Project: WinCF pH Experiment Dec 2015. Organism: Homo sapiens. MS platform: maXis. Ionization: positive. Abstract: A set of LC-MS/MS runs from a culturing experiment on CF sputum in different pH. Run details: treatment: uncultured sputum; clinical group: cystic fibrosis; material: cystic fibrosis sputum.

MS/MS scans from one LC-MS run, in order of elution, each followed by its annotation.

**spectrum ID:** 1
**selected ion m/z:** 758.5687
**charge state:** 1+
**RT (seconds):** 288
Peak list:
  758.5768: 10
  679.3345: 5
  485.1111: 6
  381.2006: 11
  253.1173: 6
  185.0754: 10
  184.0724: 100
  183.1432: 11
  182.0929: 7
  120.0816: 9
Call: Assigned ions: 381.2006 C17H34O7P+, 253.1173 C10H22O5P+, 182.0929 C6H17NO3P+. phosphatidylcholine; PC 34:2; C42H80NO8P; [M+H]+.

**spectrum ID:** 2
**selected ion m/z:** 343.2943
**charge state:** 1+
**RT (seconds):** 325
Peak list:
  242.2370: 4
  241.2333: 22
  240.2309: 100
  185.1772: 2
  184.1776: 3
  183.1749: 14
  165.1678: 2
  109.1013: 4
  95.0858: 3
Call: Main product ions: 240.2309 C15H30NO+, 183.1749 C12H23O+. Composition C19H39N2O3+; not identified further. Likely class: Carboxylic acids and derivatives.

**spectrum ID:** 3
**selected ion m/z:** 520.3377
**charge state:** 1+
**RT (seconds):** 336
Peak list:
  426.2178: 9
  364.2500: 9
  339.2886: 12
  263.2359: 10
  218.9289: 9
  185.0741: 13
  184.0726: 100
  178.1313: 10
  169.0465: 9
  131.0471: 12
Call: Fragment formulas: 339.2886 C21H39O3+, 263.2359 C18H31O+. Lipid: LPC 18:2 (C26H50NO7P, [M+H]+).

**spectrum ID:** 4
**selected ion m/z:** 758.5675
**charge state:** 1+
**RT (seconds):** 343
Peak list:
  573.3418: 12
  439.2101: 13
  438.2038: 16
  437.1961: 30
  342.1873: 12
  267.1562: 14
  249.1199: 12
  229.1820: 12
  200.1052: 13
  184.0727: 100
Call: PC 34:2, C42H80NO8P, [M+H]+; phosphatidylcholine by its class-specific fragments.

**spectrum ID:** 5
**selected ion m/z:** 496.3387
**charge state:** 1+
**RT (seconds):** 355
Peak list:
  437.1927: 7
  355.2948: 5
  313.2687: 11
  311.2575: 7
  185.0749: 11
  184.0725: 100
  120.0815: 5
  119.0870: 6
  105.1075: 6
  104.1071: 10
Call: Assigned ions: 311.2575 C19H35O3+, 120.0815 C8H10N+, 104.1071 C5H14NO+. LPC 16:0, C24H50NO7P, [M+H]+; lysophosphatidylcholine by its class-specific fragments.

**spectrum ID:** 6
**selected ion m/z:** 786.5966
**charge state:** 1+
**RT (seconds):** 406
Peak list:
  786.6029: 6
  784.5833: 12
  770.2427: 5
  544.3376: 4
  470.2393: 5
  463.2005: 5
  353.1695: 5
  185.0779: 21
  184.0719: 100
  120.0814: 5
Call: Main product ions: 544.3376 C28H51NO7P+, 353.1695 C15H30O7P+, 120.0814 C8H10N+. Fragments are those of a phosphatidylcholine. Mass fits PC 36:2, C44H84NO8P, as [M+H]+.

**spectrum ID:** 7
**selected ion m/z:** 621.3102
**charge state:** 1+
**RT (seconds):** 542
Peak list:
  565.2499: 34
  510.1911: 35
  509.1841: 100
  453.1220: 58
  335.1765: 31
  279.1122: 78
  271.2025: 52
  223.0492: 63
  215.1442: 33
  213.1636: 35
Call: Fragment formulas: 509.1841 C25H35O7P2+, 453.1220 C21H27O7P2+, 223.0492 C4H17O6P2+, 213.1636 C16H21+. C33H51O7P2+; most likely C33H50O7P2 as [M+H]+. No structure assigned.
Candidates for C33H50O7P2 [M+H]+, with the chance of each: CC(C)(C)c1ccc(OP2OCC3(CO2)COP(=O)(Oc2ccc(C(C)(C)C)cc2C(C)(C)C)OC3)c(C(C)(C)C)c1 (0.45) | something else (0.55)

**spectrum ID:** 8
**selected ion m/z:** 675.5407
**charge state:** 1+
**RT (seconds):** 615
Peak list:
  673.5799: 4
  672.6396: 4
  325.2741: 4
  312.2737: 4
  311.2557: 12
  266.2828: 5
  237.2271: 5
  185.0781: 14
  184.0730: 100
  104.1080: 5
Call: Main product ions: 311.2557 C19H35O3+, 266.2828 C18H36N+. Level 3: SM 32:1;O2 | C37H75N2O6P | [M+H]+.
